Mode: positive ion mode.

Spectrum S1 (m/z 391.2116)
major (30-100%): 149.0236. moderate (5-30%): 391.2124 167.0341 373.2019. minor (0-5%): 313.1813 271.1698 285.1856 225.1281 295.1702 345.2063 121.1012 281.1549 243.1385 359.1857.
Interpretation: Composition C22H31O6+; not identified further. RT 9.0 min.
Peaks:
  m/z 149.0236 C8H5O3+
  m/z 167.0341 C8H7O4+
  m/z 271.1698 C18H23O2+ (C4H8O4 lost)
  m/z 313.1813 C20H25O3+ (C2H6O3 lost)
  m/z 373.2019 C22H29O5+ (H2O lost)
  m/z 391.2124 C22H31O6+ precursor

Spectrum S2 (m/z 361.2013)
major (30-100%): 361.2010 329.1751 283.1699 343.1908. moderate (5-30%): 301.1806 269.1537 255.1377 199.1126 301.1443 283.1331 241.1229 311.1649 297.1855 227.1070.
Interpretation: Composition C21H29O5+; not identified further. RT 9.2 min.
Peaks:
  m/z 199.1126 C14H15O+ (C7H14O4 lost)
  m/z 227.1070 C15H15O2+ (C6H14O3 lost)
  m/z 241.1229 C16H17O2+ (C5H12O3 lost)
  m/z 255.1377 C17H19O2+ (C4H10O3 lost)
  m/z 269.1537 C18H21O2+ (C3H8O3 lost)
  m/z 283.1331 C18H19O3+ (C3H10O2 lost)
  m/z 283.1699 C19H23O2+ (C2H6O3 lost)
  m/z 297.1855 C20H25O2+ (CH2O2 + H2O lost)
  m/z 301.1443 C18H21O4+ (C3H8O lost)
  m/z 301.1806 C19H25O3+ (C2H4O2 lost)
  m/z 311.1649 C20H23O3+ (CH6O2 lost)
  m/z 329.1751 C20H25O4+ (CH4O lost)
  m/z 343.1908 C21H27O4+ (H2O lost)
  m/z 361.2010 C21H29O5+ precursor

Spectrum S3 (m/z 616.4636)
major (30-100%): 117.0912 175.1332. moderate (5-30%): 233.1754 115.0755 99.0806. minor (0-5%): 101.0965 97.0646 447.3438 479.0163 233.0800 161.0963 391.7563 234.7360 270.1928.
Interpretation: [M+NH4]+ of C30H62O11: PPG (10), CC(O)COC(C)COC(C)COC(C)COC(C)COC(C)COC(C)COC(C)COC(C)COC(C)CO, or an isomer much like it. Class: Organooxygen compounds. RT 9.1 min.
Peaks:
  m/z 99.0806 C6H11O+
  m/z 101.0965 C6H13O+
  m/z 115.0755 C6H11O2+
  m/z 117.0912 C6H13O2+
  m/z 175.1332 C9H19O3+
  m/z 233.1754 C12H25O4+
Chance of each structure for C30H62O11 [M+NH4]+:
  0.47 PPG (10), CC(O)COC(C)COC(C)COC(C)COC(C)COC(C)COC(C)COC(C)COC(C)COC(C)CO
  0.10 CC(O)COC(C)COC(C)COC(C)COC(C)COCC(C)OCC(C)OCC(C)OCC(C)OCC(C)O
  0.43 not listed

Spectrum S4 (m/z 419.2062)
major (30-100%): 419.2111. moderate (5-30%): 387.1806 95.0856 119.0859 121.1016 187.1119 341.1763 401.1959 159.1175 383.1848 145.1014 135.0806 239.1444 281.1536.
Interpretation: Not annotated. RT 9.3 min.

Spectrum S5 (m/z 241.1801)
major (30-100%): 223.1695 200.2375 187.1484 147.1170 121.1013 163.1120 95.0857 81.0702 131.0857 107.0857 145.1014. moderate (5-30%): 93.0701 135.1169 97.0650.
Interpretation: Composition C14H25O3+; not identified further. RT 9.2 min.
Peaks:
  m/z 81.0702 C6H9+ (C8H16O3 lost)
  m/z 93.0701 C7H9+ (C7H16O3 lost)
  m/z 95.0857 C7H11+ (C7H14O3 lost)
  m/z 97.0650 C6H9O+ (C8H16O2 lost)
  m/z 107.0857 C8H11+ (C6H14O3 lost)
  m/z 121.1013 C9H13+ (C5H12O3 lost)
  m/z 131.0857 C10H11+ (C4H14O3 lost)
  m/z 135.1169 C10H15+ (C4H10O3 lost)
  m/z 145.1014 C11H13+ (C3H12O3 lost)
  m/z 147.1170 C11H15+ (C3H10O3 lost)
  m/z 163.1120 C11H15O+ (C3H10O2 lost)
  m/z 187.1484 C14H19+ (3 H2O lost)
  m/z 223.1695 C14H23O2+ (H2O lost)

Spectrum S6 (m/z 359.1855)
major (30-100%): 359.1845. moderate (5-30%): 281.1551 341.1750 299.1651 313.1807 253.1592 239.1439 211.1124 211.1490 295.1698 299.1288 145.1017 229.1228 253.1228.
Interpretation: Composition C21H27O5+; not identified further. RT 8.9 min.
Peaks:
  m/z 145.1017 C11H13+
  m/z 211.1124 C15H15O+ (C6H12O4 lost)
  m/z 211.1490 C16H19+ (C5H8O5 lost)
  m/z 229.1228 C15H17O2+ (C6H10O3 lost)
  m/z 239.1439 C17H19O+ (C4H8O4 lost)
  m/z 253.1228 C17H17O2+ (C4H10O3 lost)
  m/z 253.1592 C18H21O+ (C3H6O4 lost)
  m/z 281.1551 C19H21O2+ (C2H6O3 lost)
  m/z 295.1698 C20H23O2+ (CH2O2 + H2O lost)
  m/z 299.1288 C18H19O4+ (C3H8O lost)
  m/z 299.1651 C19H23O3+ (C2H4O2 lost)
  m/z 313.1807 C20H25O3+ (CH2O2 lost)
  m/z 341.1750 C21H25O4+ (H2O lost)
  m/z 359.1845 C21H27O5+ precursor

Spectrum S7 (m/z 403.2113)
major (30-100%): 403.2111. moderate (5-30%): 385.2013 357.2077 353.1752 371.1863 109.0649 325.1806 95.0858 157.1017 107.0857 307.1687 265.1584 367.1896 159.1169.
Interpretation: Composition C23H31O6+; not identified further. RT 9.2 min.
Peaks:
  m/z 95.0858 C7H11+
  m/z 107.0857 C8H11+
  m/z 109.0649 C7H9O+
  m/z 157.1017 C12H13+
  m/z 159.1169 C12H15+
  m/z 265.1584 C19H21O+ (C4H10O5 lost)
  m/z 325.1806 C21H25O3+ (C2H6O3 lost)
  m/z 353.1752 C22H25O4+ (CH6O2 lost)
  m/z 357.2077 C22H29O4+ (CH2O2 lost)
  m/z 371.1863 C22H27O5+ (CH4O lost)
  m/z 385.2013 C23H29O5+ (H2O lost)
  m/z 403.2111 C23H31O6+ precursor

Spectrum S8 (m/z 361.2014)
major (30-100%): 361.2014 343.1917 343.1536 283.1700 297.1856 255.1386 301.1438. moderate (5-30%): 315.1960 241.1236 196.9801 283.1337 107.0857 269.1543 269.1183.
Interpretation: Composition C21H29O5+; not identified further. RT 8.8 min.
Peaks:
  m/z 107.0857 C8H11+
  m/z 241.1236 C16H17O2+ (C5H12O3 lost)
  m/z 255.1386 C17H19O2+ (C4H10O3 lost)
  m/z 269.1543 C18H21O2+ (C3H8O3 lost)
  m/z 283.1337 C18H19O3+ (C3H10O2 lost)
  m/z 283.1700 C19H23O2+ (C2H6O3 lost)
  m/z 297.1856 C20H25O2+ (CH2O2 + H2O lost)
  m/z 301.1438 C18H21O4+ (C3H8O lost)
  m/z 315.1960 C20H27O3+ (CH2O2 lost)
  m/z 343.1917 C21H27O4+ (H2O lost)
  m/z 361.2014 C21H29O5+ precursor

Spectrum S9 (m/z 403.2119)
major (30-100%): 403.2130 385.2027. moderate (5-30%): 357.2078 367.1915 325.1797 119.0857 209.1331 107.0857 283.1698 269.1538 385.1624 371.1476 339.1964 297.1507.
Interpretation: Composition C23H31O6+; not identified further. RT 8.6 min.
Peaks:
  m/z 107.0857 C8H11+
  m/z 119.0857 C9H11+
  m/z 209.1331 C16H17+ (C7H14O6 lost)
  m/z 269.1538 C18H21O2+ (C5H10O4 lost)
  m/z 283.1698 C19H23O2+ (C4H8O4 lost)
  m/z 325.1797 C21H25O3+ (C2H6O3 lost)
  m/z 339.1964 C22H27O3+ (CH2O2 + H2O lost)
  m/z 357.2078 C22H29O4+ (CH2O2 lost)
  m/z 367.1915 C23H27O4+ (2 H2O lost)
  m/z 385.2027 C23H29O5+ (H2O lost)
  m/z 403.2130 C23H31O6+ precursor

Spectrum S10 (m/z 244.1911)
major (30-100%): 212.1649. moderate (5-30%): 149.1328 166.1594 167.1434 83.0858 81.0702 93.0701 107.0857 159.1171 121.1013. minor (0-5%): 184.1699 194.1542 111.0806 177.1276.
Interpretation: Ion C13H26NO3+, likely [M+H]+ of C13H25NO3; structure open. Class: Fatty Acyls. RT 8.4 min.
Peaks:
  m/z 81.0702 C6H9+ (C7H17NO3 lost)
  m/z 83.0858 C6H11+ (C7H15NO3 lost)
  m/z 93.0701 C7H9+ (C6H17NO3 lost)
  m/z 107.0857 C8H11+ (C5H15NO3 lost)
  m/z 111.0806 C7H11O+ (C6H15NO2 lost)
  m/z 121.1013 C9H13+ (C4H13NO3 lost)
  m/z 149.1328 C11H17+ (C2H9NO3 lost)
  m/z 159.1171 C12H15+ (CH11NO3 lost)
  m/z 166.1594 C11H20N+ (C2H6O3 lost)
  m/z 167.1434 C11H19O+ (C2H7NO2 lost)
  m/z 177.1276 C12H17O+ (CH9NO2 lost)
  m/z 184.1699 C11H22NO+ (C2H4O2 lost)
  m/z 194.1542 C12H20NO+ (CH6O2 lost)
  m/z 212.1649 C12H22NO2+ (CH4O lost)

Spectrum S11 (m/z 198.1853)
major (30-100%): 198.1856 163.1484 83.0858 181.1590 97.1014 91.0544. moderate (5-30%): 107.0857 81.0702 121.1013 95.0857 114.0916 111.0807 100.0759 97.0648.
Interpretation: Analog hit: 3-hydroxylauric acid | CCCCCCCCCC(O)CC(=O)O | [M+H-H2O]+ | delta -0.9840 | +HN -O. Ion formula C12H24NO+. Probably O replaced by NH (such as acid to amide); the site is not known. The link is tentative. RT 9.2 min.
Peaks:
  m/z 81.0702 C6H9+ (C6H15NO lost)
  m/z 83.0858 C6H11+ (C6H13NO lost)
  m/z 95.0857 C7H11+ (C5H13NO lost)
  m/z 97.0648 C6H9O+ (C6H15N lost)
  m/z 97.1014 C7H13+ (C5H11NO lost)
  m/z 100.0759 C5H10NO+ (C7H14 lost)
  m/z 107.0857 C8H11+ (C4H13NO lost)
  m/z 111.0807 C7H11O+ (C5H13N lost)
  m/z 114.0916 C6H12NO+ (C6H12 lost)
  m/z 121.1013 C9H13+ (C3H11NO lost)
  m/z 163.1484 C12H19+ (H2O + NH3 lost)
  m/z 181.1590 C12H21O+ (NH3 lost)
  m/z 198.1856 C12H24NO+ precursor

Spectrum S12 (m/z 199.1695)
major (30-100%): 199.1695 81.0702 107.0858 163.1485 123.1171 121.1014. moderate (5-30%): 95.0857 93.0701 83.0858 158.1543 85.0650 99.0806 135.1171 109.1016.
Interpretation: Composition C12H23O2+; not identified further. RT 8.7 min.
Peaks:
  m/z 81.0702 C6H9+ (C6H14O2 lost)
  m/z 83.0858 C6H11+ (C6H12O2 lost)
  m/z 85.0650 C5H9O+ (C7H14O lost)
  m/z 93.0701 C7H9+ (C5H14O2 lost)
  m/z 95.0857 C7H11+ (C5H12O2 lost)
  m/z 99.0806 C6H11O+ (C6H12O lost)
  m/z 107.0858 C8H11+ (C4H12O2 lost)
  m/z 109.1016 C8H13+ (C4H10O2 lost)
  m/z 121.1014 C9H13+ (C3H10O2 lost)
  m/z 123.1171 C9H15+ (C3H8O2 lost)
  m/z 135.1171 C10H15+ (C2H8O2 lost)
  m/z 163.1485 C12H19+ (2 H2O lost)
  m/z 199.1695 C12H23O2+ precursor

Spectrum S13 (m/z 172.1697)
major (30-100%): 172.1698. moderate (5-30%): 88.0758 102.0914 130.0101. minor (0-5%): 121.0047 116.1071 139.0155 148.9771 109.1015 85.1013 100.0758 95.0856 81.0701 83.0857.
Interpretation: Ion C10H22NO+, likely [M+H]+ of C10H21NO; structure open. RT 9.0 min.
Peaks:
  m/z 85.1013 C6H13+ (C4H9NO lost)
  m/z 88.0758 C4H10NO+ (C6H12 lost)
  m/z 100.0758 C5H10NO+ (C5H12 lost)
  m/z 102.0914 C5H12NO+ (C5H10 lost)
  m/z 109.1015 C8H13+ (C2H9NO lost)
  m/z 116.1071 C6H14NO+ (C4H8 lost)
  m/z 172.1698 C10H22NO+ precursor
Chance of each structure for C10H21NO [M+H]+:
  0.19 Decanamide, CCCCCCCCCC(N)=O
  0.81 not listed

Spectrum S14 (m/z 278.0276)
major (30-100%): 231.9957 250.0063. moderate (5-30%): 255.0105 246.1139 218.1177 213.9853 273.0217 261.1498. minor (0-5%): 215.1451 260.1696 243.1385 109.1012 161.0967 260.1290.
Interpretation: No annotation. RT 8.5 min.

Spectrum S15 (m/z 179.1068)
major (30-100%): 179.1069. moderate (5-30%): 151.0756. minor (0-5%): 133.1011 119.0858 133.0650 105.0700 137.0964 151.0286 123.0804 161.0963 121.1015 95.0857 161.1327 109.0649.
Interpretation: Composition C11H15O2+; not identified further. RT 9.2 min.
Peaks:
  m/z 95.0857 C7H11+ (C4H4O2 lost)
  m/z 105.0700 C8H9+ (C3H6O2 lost)
  m/z 109.0649 C7H9O+ (C4H6O lost)
  m/z 119.0858 C9H11+ (C2H4O2 lost)
  m/z 121.1015 C9H13+ (C2H2O2 lost)
  m/z 123.0804 C8H11O+ (C3H4O lost)
  m/z 133.0650 C9H9O+ (C2H6O lost)
  m/z 133.1011 C10H13+ (CH2O2 lost)
  m/z 137.0964 C9H13O+ (C2H2O lost)
  m/z 151.0756 C9H11O2+ (C2H4 lost)
  m/z 161.0963 C11H13O+ (H2O lost)
  m/z 179.1069 C11H15O2+ precursor

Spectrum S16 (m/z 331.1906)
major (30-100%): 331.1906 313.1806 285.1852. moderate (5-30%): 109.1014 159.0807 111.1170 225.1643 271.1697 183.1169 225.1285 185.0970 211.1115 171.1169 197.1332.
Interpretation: Composition C20H27O4+; not identified further. RT 9.0 min.
Peaks:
  m/z 109.1014 C8H13+
  m/z 111.1170 C8H15+
  m/z 159.0807 C11H11O+ (C9H16O3 lost)
  m/z 171.1169 C13H15+ (C7H12O4 lost)
  m/z 183.1169 C14H15+ (C6H12O4 lost)
  m/z 185.0970 C13H13O+ (C7H14O3 lost)
  m/z 197.1332 C15H17+ (C5H10O4 lost)
  m/z 211.1115 C15H15O+ (C5H12O3 lost)
  m/z 225.1285 C16H17O+ (C4H10O3 lost)
  m/z 225.1643 C17H21+ (C3H6O4 lost)
  m/z 271.1697 C18H23O2+ (C2H4O2 lost)
  m/z 285.1852 C19H25O2+ (CH2O2 lost)
  m/z 313.1806 C20H25O3+ (H2O lost)
  m/z 331.1906 C20H27O4+ precursor

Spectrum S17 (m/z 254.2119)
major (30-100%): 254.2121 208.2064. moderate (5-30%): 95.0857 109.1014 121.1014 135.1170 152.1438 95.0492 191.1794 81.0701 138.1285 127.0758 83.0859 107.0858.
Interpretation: Composition C15H28NO2+; not identified further. RT 8.9 min.
Peaks:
  m/z 81.0701 C6H9+ (C9H19NO2 lost)
  m/z 83.0859 C6H11+ (C9H17NO2 lost)
  m/z 95.0492 C6H7O+ (C9H21NO lost)
  m/z 95.0857 C7H11+ (C8H17NO2 lost)
  m/z 107.0858 C8H11+ (C7H17NO2 lost)
  m/z 109.1014 C8H13+ (C7H15NO2 lost)
  m/z 121.1014 C9H13+ (C6H15NO2 lost)
  m/z 127.0758 C7H11O2+ (C8H17N lost)
  m/z 135.1170 C10H15+ (C5H13NO2 lost)
  m/z 138.1285 C9H16N+ (C6H12O2 lost)
  m/z 152.1438 C10H18N+ (C5H10O2 lost)
  m/z 191.1794 C14H23+ (CH5NO2 lost)
  m/z 208.2064 C14H26N+ (CH2O2 lost)
  m/z 254.2121 C15H28NO2+ precursor

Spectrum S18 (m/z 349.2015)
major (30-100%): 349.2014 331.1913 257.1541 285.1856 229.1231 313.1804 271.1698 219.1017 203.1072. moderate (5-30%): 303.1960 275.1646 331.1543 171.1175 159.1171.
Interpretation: Composition C20H29O5+; not identified further. RT 8.9 min.
Peaks:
  m/z 159.1171 C12H15+ (C8H14O5 lost)
  m/z 171.1175 C13H15+ (C7H14O5 lost)
  m/z 203.1072 C13H15O2+ (C7H14O3 lost)
  m/z 219.1017 C13H15O3+ (C7H14O2 lost)
  m/z 229.1231 C15H17O2+ (C5H12O3 lost)
  m/z 257.1541 C17H21O2+ (C3H8O3 lost)
  m/z 271.1698 C18H23O2+ (C2H6O3 lost)
  m/z 275.1646 C17H23O3+ (C3H6O2 lost)
  m/z 285.1856 C19H25O2+ (CH2O2 + H2O lost)
  m/z 303.1960 C19H27O3+ (CH2O2 lost)
  m/z 313.1804 C20H25O3+ (2 H2O lost)
  m/z 331.1913 C20H27O4+ (H2O lost)
  m/z 349.2014 C20H29O5+ precursor

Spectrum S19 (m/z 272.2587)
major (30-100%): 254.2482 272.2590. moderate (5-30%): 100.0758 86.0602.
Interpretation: Ion C16H34NO2+, likely [M+H]+ of C16H33NO2; structure open. RT 9.0 min.
Peaks:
  m/z 86.0602 C4H8NO+ (C12H26O lost)
  m/z 100.0758 C5H10NO+ (C11H24O lost)
  m/z 254.2482 C16H32NO+ (H2O lost)
  m/z 272.2590 C16H34NO2+ precursor
Chance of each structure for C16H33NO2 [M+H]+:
  0.11 CCCCCCCCCCCCN1CCOC(O)C1 (in silico)
  0.89 not listed

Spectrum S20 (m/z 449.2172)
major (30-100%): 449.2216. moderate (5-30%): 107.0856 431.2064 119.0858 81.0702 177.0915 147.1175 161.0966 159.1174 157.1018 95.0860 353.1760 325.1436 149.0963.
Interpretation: Not annotated. RT 8.4 min.

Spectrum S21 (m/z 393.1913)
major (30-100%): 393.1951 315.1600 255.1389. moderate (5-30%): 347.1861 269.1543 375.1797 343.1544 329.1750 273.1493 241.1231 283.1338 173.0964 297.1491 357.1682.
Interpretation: Unassigned. RT 8.5 min.

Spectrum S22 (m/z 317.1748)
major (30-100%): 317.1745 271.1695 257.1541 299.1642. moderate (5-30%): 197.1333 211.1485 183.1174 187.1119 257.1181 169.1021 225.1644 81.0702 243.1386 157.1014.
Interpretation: Composition C19H25O4+; not identified further. RT 9.1 min.
Peaks:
  m/z 81.0702 C6H9+
  m/z 157.1014 C12H13+ (C7H12O4 lost)
  m/z 169.1021 C13H13+ (C6H12O4 lost)
  m/z 183.1174 C14H15+ (C5H10O4 lost)
  m/z 187.1119 C13H15O+ (C6H10O3 lost)
  m/z 197.1333 C15H17+ (C4H8O4 lost)
  m/z 211.1485 C16H19+ (C3H6O4 lost)
  m/z 225.1644 C17H21+ (C2H4O4 lost)
  m/z 243.1386 C16H19O2+ (C3H6O2 lost)
  m/z 257.1181 C16H17O3+ (C3H8O lost)
  m/z 257.1541 C17H21O2+ (C2H4O2 lost)
  m/z 271.1695 C18H23O2+ (CH2O2 lost)
  m/z 299.1642 C19H23O3+ (H2O lost)
  m/z 317.1745 C19H25O4+ precursor

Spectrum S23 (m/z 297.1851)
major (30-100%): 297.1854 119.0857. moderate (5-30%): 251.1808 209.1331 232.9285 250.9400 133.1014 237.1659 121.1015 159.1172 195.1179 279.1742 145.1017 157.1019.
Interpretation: Composition C20H25O2+; not identified further. RT 9.2 min.
Peaks:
  m/z 119.0857 C9H11+ (C11H14O2 lost)
  m/z 121.1015 C9H13+ (C11H12O2 lost)
  m/z 133.1014 C10H13+ (C10H12O2 lost)
  m/z 145.1017 C11H13+ (C9H12O2 lost)
  m/z 157.1019 C12H13+ (C8H12O2 lost)
  m/z 159.1172 C12H15+ (C8H10O2 lost)
  m/z 195.1179 C15H15+ (C5H10O2 lost)
  m/z 209.1331 C16H17+ (C4H8O2 lost)
  m/z 251.1808 C19H23+ (CH2O2 lost)
  m/z 279.1742 C20H23O+ (H2O lost)
  m/z 297.1854 C20H25O2+ precursor

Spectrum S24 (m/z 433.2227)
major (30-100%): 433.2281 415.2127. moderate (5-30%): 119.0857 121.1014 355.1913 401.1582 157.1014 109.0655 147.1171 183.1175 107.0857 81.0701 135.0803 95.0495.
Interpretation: Ion C24H33O7+, likely [M+H]+ of C24H32O7; structure open. RT 8.8 min.
Peaks:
  m/z 81.0701 C6H9+
  m/z 95.0495 C6H7O+
  m/z 107.0857 C8H11+
  m/z 109.0655 C7H9O+
  m/z 119.0857 C9H11+
  m/z 121.1014 C9H13+
  m/z 135.0803 C9H11O+
  m/z 147.1171 C11H15+
  m/z 157.1014 C12H13+
  m/z 183.1175 C14H15+
  m/z 355.1913 C22H27O4+ (C2H6O3 lost)
  m/z 415.2127 C24H31O6+ (H2O lost)
Chance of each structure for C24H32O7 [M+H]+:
  0.06 Atranone F, CC(=O)OC1C(C)=CCC2C(C(C)C)=CC(=O)OC2(C)CCC(C)=C2OC(=O)CC21O
  0.05 Atranone T, CC1=CCC2=C(C(C)C)C(O)C(=O)OC2(C)CCC(C)=C2OC(=O)C3C2C1OC3(C)O
  0.89 not listed

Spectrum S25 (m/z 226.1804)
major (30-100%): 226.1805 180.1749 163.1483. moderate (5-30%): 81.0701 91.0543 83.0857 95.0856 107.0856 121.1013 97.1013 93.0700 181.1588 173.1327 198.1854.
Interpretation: Level 3: related to the [M+H-H2O]+ ion of Brassylic acid, O=C(O)CCCCCCCCCCCC(=O)O, with +HN -O (-0.9840 Da). That gives C13H24NO2+. Probably O replaced by NH (such as acid to amide); the site is not known. The formula is firmer than the structure. RT 9.1 min.
Peaks:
  m/z 81.0701 C6H9+ (C7H15NO2 lost)
  m/z 83.0857 C6H11+ (C7H13NO2 lost)
  m/z 91.0543 C7H7+ (C6H17NO2 lost)
  m/z 93.0700 C7H9+ (C6H15NO2 lost)
  m/z 95.0856 C7H11+ (C6H13NO2 lost)
  m/z 97.1013 C7H13+ (C6H11NO2 lost)
  m/z 107.0856 C8H11+ (C5H13NO2 lost)
  m/z 121.1013 C9H13+ (C4H11NO2 lost)
  m/z 163.1483 C12H19+ (CH5NO2 lost)
  m/z 173.1327 C13H17+ (2 H2O + NH3 lost)
  m/z 180.1749 C12H22N+ (CH2O2 lost)
  m/z 181.1588 C12H21O+ (CH3NO lost)
  m/z 226.1805 C13H24NO2+ precursor

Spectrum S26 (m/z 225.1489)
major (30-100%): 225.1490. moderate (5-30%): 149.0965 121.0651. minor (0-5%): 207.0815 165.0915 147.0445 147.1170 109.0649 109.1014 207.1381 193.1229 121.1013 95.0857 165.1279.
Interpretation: Composition C13H21O3+; not identified further. RT 8.5 min.
Peaks:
  m/z 95.0857 C7H11+ (C6H10O3 lost)
  m/z 109.0649 C7H9O+ (C6H12O2 lost)
  m/z 109.1014 C8H13+ (C5H8O3 lost)
  m/z 121.0651 C8H9O+ (C5H12O2 lost)
  m/z 121.1013 C9H13+ (C4H8O3 lost)
  m/z 147.1170 C11H15+ (C2H6O3 lost)
  m/z 149.0965 C10H13O+ (C3H8O2 lost)
  m/z 165.0915 C10H13O2+ (C3H8O lost)
  m/z 165.1279 C11H17O+ (C2H4O2 lost)
  m/z 193.1229 C12H17O2+ (CH4O lost)
  m/z 207.1381 C13H19O2+ (H2O lost)
  m/z 225.1490 C13H21O3+ precursor
Chance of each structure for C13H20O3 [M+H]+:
  0.19 Methyl jasmonate, CCC=CCC1C(=O)CCC1CC(=O)OC
  0.81 not listed

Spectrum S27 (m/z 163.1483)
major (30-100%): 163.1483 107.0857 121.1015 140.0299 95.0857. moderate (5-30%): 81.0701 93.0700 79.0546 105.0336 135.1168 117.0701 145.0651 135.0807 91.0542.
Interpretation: Composition C12H19+; not identified further. Possibly formed in the source. RT 9.2 min.
Peaks:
  m/z 79.0546 C6H7+ (C6H12 lost)
  m/z 81.0701 C6H9+ (C6H10 lost)
  m/z 91.0542 C7H7+ (C5H12 lost)
  m/z 93.0700 C7H9+ (C5H10 lost)
  m/z 95.0857 C7H11+ (C5H8 lost)
  m/z 107.0857 C8H11+ (C4H8 lost)
  m/z 121.1015 C9H13+ (C3H6 lost)
  m/z 135.1168 C10H15+ (C2H4 lost)
  m/z 163.1483 C12H19+ precursor

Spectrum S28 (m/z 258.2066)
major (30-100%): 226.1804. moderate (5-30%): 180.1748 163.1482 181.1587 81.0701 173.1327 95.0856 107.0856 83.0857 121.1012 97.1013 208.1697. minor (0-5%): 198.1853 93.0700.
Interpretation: Ion C14H28NO3+, likely [M+H]+ of C14H27NO3; structure open. Class: Fatty Acyls. RT 9.2 min.
Peaks:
  m/z 81.0701 C6H9+ (C8H19NO3 lost)
  m/z 83.0857 C6H11+ (C8H17NO3 lost)
  m/z 95.0856 C7H11+ (C7H17NO3 lost)
  m/z 97.1013 C7H13+ (C7H15NO3 lost)
  m/z 107.0856 C8H11+ (C6H17NO3 lost)
  m/z 121.1012 C9H13+ (C5H15NO3 lost)
  m/z 163.1482 C12H19+ (C2H9NO3 lost)
  m/z 173.1327 C13H17+ (CH11NO3 lost)
  m/z 180.1748 C12H22N+ (C2H6O3 lost)
  m/z 181.1587 C12H21O+ (C2H7NO2 lost)
  m/z 198.1853 C12H24NO+ (C2H4O2 lost)
  m/z 208.1697 C13H22NO+ (CH6O2 lost)
  m/z 226.1804 C13H24NO2+ (CH4O lost)
Chance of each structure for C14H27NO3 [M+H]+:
  0.09 COC(=O)CCCCCCCCCCCC(N)=O (in silico)
  0.03 14-amino-14-oxotetradecanoic acid, NC(=O)CCCCCCCCCCCCC(=O)O (in silico)
  0.88 not listed

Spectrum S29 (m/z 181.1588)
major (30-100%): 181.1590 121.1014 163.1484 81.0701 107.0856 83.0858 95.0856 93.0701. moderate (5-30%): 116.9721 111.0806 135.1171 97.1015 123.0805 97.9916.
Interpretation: Composition C12H21O+; not identified further. RT 9.2 min.
Peaks:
  m/z 81.0701 C6H9+ (C6H12O lost)
  m/z 83.0858 C6H11+ (C6H10O lost)
  m/z 93.0701 C7H9+ (C5H12O lost)
  m/z 95.0856 C7H11+ (C5H10O lost)
  m/z 97.1015 C7H13+ (C5H8O lost)
  m/z 107.0856 C8H11+ (C4H10O lost)
  m/z 111.0806 C7H11O+ (C5H10 lost)
  m/z 121.1014 C9H13+ (C3H8O lost)
  m/z 123.0805 C8H11O+ (C4H10 lost)
  m/z 135.1171 C10H15+ (C2H6O lost)
  m/z 163.1484 C12H19+ (H2O lost)
  m/z 181.1590 C12H21O+ precursor

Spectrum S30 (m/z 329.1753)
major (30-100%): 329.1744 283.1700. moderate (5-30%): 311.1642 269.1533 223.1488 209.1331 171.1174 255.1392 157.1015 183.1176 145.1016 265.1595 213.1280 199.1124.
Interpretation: Composition C20H25O4+; not identified further. RT 8.8 min.
Peaks:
  m/z 145.1016 C11H13+ (C9H12O4 lost)
  m/z 157.1015 C12H13+ (C8H12O4 lost)
  m/z 171.1174 C13H15+ (C7H10O4 lost)
  m/z 183.1176 C14H15+ (C6H10O4 lost)
  m/z 199.1124 C14H15O+ (C6H10O3 lost)
  m/z 209.1331 C16H17+ (C4H8O4 lost)
  m/z 213.1280 C15H17O+ (C5H8O3 lost)
  m/z 223.1488 C17H19+ (C3H6O4 lost)
  m/z 255.1392 C17H19O2+ (C3H6O2 lost)
  m/z 265.1595 C19H21O+ (CH2O2 + H2O lost)
  m/z 269.1533 C18H21O2+ (C2H4O2 lost)
  m/z 283.1700 C19H23O2+ (CH2O2 lost)
  m/z 311.1642 C20H23O3+ (H2O lost)
  m/z 329.1744 C20H25O4+ precursor

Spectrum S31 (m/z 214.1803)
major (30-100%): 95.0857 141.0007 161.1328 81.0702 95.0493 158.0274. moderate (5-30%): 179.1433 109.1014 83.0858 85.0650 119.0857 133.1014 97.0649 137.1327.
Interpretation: Composition C12H24NO2+; not identified further. RT 8.6 min.
Peaks:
  m/z 81.0702 C6H9+ (C6H15NO2 lost)
  m/z 83.0858 C6H11+ (C6H13NO2 lost)
  m/z 85.0650 C5H9O+ (C7H15NO lost)
  m/z 95.0493 C6H7O+ (C6H17NO lost)
  m/z 95.0857 C7H11+ (C5H13NO2 lost)
  m/z 97.0649 C6H9O+ (C6H15NO lost)
  m/z 109.1014 C8H13+ (C4H11NO2 lost)
  m/z 119.0857 C9H11+ (C3H13NO2 lost)
  m/z 133.1014 C10H13+ (C2H11NO2 lost)
  m/z 137.1327 C10H17+ (C2H7NO2 lost)
  m/z 161.1328 C12H17+ (2 H2O + NH3 lost)
  m/z 179.1433 C12H19O+ (H2O + NH3 lost)

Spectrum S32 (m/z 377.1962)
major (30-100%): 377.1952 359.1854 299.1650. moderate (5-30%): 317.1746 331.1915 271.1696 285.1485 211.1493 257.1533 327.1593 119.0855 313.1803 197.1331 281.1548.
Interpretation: Ion C21H29O6+, likely [M+H]+ of C21H28O6; structure open. Class: Prenol lipids. RT 9.2 min.
Peaks:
  m/z 119.0855 C9H11+
  m/z 197.1331 C15H17+ (C6H12O6 lost)
  m/z 211.1493 C16H19+ (C5H10O6 lost)
  m/z 257.1533 C17H21O2+ (C4H8O4 lost)
  m/z 271.1696 C18H23O2+ (C3H6O4 lost)
  m/z 281.1548 C19H21O2+ (C2H8O4 lost)
  m/z 285.1485 C18H21O3+ (C3H8O3 lost)
  m/z 299.1650 C19H23O3+ (C2H6O3 lost)
  m/z 313.1803 C20H25O3+ (CH2O2 + H2O lost)
  m/z 317.1746 C19H25O4+ (C2H4O2 lost)
  m/z 327.1593 C20H23O4+ (CH6O2 lost)
  m/z 331.1915 C20H27O4+ (CH2O2 lost)
  m/z 359.1854 C21H27O5+ (H2O lost)
  m/z 377.1952 C21H29O6+ precursor

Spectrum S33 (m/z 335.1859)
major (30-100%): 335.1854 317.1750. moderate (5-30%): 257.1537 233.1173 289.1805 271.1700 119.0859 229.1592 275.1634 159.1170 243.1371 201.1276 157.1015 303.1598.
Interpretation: Composition C19H27O5+; not identified further. RT 8.8 min.
Peaks:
  m/z 119.0859 C9H11+
  m/z 157.1015 C12H13+ (C7H14O5 lost)
  m/z 159.1170 C12H15+ (C7H12O5 lost)
  m/z 201.1276 C14H17O+ (C5H10O4 lost)
  m/z 229.1592 C16H21O+ (C3H6O4 lost)
  m/z 233.1173 C14H17O3+ (C5H10O2 lost)
  m/z 257.1537 C17H21O2+ (C2H6O3 lost)
  m/z 271.1700 C18H23O2+ (CH2O2 + H2O lost)
  m/z 289.1805 C18H25O3+ (CH2O2 lost)
  m/z 303.1598 C18H23O4+ (CH4O lost)
  m/z 317.1750 C19H25O4+ (H2O lost)
  m/z 335.1854 C19H27O5+ precursor

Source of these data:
Source given for the study: environmental samples
Instrument: Q Exactive
Preparation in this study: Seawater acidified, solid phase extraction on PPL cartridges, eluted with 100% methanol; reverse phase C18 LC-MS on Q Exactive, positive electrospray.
Extract: solid phase extraction (PPL), methanol
Method: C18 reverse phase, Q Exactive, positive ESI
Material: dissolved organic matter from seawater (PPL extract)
Dataset: Lab ETNP 2017 and 2018
Tags: DOM, marine metabolomes
